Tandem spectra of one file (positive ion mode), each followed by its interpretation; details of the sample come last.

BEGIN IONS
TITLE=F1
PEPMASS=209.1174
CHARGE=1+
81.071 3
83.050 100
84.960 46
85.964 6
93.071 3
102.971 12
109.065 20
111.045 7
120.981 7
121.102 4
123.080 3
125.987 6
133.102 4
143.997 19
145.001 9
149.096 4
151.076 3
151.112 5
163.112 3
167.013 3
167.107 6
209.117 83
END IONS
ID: The ion is C12H17O3+. RT 6.5 min.

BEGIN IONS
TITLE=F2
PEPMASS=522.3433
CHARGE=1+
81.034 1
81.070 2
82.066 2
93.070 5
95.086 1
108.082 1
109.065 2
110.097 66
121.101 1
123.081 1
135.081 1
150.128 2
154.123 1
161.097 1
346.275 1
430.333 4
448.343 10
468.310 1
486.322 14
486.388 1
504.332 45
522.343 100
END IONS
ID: The ion is C29H48NO7+. RT 6.7 min.

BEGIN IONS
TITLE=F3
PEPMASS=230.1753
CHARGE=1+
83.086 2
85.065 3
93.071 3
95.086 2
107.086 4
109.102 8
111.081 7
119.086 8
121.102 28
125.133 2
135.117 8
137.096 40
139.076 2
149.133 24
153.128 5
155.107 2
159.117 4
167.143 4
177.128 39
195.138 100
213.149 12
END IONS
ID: Level 3: related to the [M+NH4]+ ion of 2-((1S)-1-Hydroxypentyl)-4-methoxy-2,3-dihydropyran-6-one, CCCCC(O)C1CC(OC)=CC(=O)O1, with +CH2 -O (-1.9793 Da). That gives C12H20O3 ([M+NH4]+). The link is tentative. RT 6.7 min.

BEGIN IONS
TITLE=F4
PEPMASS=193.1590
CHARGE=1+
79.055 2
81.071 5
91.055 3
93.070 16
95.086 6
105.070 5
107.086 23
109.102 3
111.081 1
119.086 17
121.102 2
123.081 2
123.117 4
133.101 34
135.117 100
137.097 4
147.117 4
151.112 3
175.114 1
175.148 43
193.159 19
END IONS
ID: C13H21O+; most likely C13H20O as [M+H]+. No structure assigned. RT 6.9 min.
Ranked candidates for C13H20O [M+H]+: Ionone, CC(=O)C=CC1C(C)=CCCC1(C)C 10% | 1-(3-methyl-6-prop-1-en-2-ylcyclohex-2-en-1-yl)propan-2-one, C=C(C)C1CCC(C)=CC1CC(C)=O 5% | pseudoionone, CC(=O)C=CC=C(C)CCC=C(C)C 4% | something else 81%

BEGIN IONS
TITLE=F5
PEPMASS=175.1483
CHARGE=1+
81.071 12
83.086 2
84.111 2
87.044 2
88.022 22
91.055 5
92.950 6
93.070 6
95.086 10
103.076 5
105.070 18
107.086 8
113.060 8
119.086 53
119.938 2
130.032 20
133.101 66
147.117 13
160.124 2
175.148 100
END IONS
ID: The ion is C13H19+. RT 7.0 min.
Ranked candidates for C13H20O [M+H-H2O]+: 2,5,5-trimethyl-1,3,6,7-tetrahydronaphthalen-2-ol, CC1(O)CC=C2C(=CCCC2(C)C)C1 12% | CC1=CC2=CC(O)CC(C)(C)C2CC1 (in silico) 3% | something else 85%

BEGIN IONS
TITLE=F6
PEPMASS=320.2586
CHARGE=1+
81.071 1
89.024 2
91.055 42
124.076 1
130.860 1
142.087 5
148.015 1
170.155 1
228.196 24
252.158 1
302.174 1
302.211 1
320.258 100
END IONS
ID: C20H34NO2+; most likely C20H34NO2 as [M]+. No structure assigned. Likely class: Benzene and substituted derivatives. RT 7.0 min.
Ranked candidates for C20H34NO2 [M]+: C[N+](C)(CCCCCCCCCCC(=O)O)Cc1ccccc1 (in silico) 16% | something else 84%

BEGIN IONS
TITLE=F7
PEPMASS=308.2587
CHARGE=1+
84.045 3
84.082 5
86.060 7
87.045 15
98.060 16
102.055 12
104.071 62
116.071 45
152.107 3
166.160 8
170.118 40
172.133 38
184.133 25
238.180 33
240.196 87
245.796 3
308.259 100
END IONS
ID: The ion is C19H34NO2+. RT 7.0 min.

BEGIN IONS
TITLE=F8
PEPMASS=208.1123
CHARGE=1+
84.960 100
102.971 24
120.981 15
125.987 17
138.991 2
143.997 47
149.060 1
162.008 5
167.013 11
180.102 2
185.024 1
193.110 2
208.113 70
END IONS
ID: Not annotated. RT 7.0 min.

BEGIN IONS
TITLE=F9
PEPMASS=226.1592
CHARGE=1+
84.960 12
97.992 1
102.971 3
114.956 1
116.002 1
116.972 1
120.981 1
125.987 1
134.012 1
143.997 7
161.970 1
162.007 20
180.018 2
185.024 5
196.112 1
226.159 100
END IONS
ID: No annotation. RT 7.0 min.

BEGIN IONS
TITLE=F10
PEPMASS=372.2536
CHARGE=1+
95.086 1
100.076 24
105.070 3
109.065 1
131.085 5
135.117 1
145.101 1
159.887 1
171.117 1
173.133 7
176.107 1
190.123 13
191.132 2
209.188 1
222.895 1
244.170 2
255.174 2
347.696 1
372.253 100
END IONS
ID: The ion is C23H34NO3+. RT 7.1 min.

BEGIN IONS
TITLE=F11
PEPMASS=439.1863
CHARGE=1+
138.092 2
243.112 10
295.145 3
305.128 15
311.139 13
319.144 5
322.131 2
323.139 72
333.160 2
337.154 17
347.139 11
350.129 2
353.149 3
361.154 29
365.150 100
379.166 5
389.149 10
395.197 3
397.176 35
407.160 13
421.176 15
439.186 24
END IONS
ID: C24H27N2O6+; most likely C24H26N2O6 as [M+H]+. No structure assigned. RT 7.3 min.

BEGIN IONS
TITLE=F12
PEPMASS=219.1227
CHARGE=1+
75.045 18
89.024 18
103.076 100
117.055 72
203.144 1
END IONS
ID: C10H19O5+; most likely C10H18O5 as [M+H]+. No structure assigned. RT 7.3 min.
Ranked candidates for C10H18O5 [M+H]+: diethyl 2-ethoxy-2-methylpropanedioate, CCOC(=O)C(C)(OCC)C(=O)OCC 8% | ethyl 4,4-diethoxy-2-oxobutanoate, CCOC(=O)C(=O)CC(OCC)OCC 7% | ethyl 4,4-diethoxy-3-oxobutanoate, CCOC(=O)CC(=O)C(OCC)OCC 4% | something else 81%

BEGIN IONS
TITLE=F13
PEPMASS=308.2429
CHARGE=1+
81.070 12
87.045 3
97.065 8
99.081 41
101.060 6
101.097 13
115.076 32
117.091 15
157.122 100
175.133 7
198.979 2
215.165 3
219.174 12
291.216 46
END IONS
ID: C15H34NO5+; most likely C15H30O5 as [M+NH4]+. No structure assigned. RT 7.4 min.

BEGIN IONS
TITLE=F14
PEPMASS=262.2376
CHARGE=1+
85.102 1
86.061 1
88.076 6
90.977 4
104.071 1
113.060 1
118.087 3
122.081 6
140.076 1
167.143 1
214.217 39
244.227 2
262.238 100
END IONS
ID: Ion formula probably C14H32NO3+. RT 7.4 min.
Ranked candidates for C14H32NO3 [M]+: CCCCCCCCCC[N+](O)(CCO)CCO (in silico) 14% | something else 86%

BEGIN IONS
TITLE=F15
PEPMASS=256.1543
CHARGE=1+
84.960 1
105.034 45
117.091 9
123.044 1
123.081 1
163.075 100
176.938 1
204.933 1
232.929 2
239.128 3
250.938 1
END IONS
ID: The ion is C13H22NO4+. RT 7.5 min.

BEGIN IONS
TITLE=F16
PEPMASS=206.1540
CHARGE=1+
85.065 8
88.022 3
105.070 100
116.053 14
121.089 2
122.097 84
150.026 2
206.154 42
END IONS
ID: C13H20NO+; most likely C13H19NO as [M+H]+. No structure assigned. Likely class: Fatty Acyls. RT 7.7 min.
Ranked candidates for C13H19NO [M+H]+: N-(2-phenylethyl)pentanamide, CCCCC(=O)NCCc1ccccc1 19% | 3-methyl-n-(2-phenylethyl)butanamide, CC(C)CC(=O)NCCc1ccccc1 19% | 2-Methylbutyric acid 2-phenylethylamide, CCC(C)C(=O)NCCc1ccccc1 3% | something else 59%

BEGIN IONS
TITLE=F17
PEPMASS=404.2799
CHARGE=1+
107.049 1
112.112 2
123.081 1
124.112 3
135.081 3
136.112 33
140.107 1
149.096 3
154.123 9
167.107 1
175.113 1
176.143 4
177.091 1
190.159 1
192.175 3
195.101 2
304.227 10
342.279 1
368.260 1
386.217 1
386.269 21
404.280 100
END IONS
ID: The ion is C24H38NO4+. RT 7.9 min.

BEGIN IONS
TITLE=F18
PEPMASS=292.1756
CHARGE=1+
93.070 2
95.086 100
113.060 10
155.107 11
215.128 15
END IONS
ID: The ion is C13H26NO6+. RT 7.9 min.

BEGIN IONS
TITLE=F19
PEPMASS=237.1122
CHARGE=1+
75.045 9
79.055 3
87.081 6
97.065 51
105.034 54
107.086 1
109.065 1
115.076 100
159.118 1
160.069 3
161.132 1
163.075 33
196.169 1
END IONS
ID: C13H17O4+; most likely C13H16O4 as [M+H]+. No structure assigned. RT 8.0 min.

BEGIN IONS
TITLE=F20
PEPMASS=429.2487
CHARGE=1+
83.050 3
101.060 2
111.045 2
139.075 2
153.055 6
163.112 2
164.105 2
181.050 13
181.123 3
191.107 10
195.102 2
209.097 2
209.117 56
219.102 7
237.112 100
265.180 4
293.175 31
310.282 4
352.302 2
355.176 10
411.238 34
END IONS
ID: Fragments: 237.112 C13H17O4+, 209.117 C12H17O3+. The ion is C22H37O8+. RT 8.2 min.

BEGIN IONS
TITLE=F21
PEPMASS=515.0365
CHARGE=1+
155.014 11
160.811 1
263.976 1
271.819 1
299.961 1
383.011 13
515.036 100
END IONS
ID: Unknown. RT 8.3 min.

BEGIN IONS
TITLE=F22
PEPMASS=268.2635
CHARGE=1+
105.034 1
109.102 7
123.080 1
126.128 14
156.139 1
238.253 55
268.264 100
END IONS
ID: The ion is C17H34NO+. RT 8.4 min.

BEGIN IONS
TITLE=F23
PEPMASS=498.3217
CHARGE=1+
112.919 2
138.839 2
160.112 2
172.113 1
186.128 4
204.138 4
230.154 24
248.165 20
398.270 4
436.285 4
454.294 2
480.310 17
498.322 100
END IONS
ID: The ion is C30H44NO5+. RT 8.4 min.

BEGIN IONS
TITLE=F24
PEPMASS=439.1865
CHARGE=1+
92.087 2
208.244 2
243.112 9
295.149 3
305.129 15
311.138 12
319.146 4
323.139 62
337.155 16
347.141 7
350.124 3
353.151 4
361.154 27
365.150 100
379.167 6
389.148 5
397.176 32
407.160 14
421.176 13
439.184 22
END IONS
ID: C24H27N2O6+; most likely C24H26N2O6 as [M+H]+. No structure assigned. RT 8.4 min.

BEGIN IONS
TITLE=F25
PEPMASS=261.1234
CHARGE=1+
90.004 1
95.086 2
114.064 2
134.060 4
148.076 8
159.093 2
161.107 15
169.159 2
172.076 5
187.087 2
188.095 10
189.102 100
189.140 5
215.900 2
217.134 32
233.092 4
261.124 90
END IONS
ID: The ion is C14H17N2O3+. RT 8.5 min.

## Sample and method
Source given for the study: environmental samples
Mass spectrometer: Q Exactive
Study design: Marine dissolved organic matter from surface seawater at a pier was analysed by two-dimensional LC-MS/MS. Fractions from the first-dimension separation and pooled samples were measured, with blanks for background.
Run details: setting: surface seawater, pier; method: acidic mobile phase; material: seawater dissolved organic matter
Project: 2D-DOM I
Keywords: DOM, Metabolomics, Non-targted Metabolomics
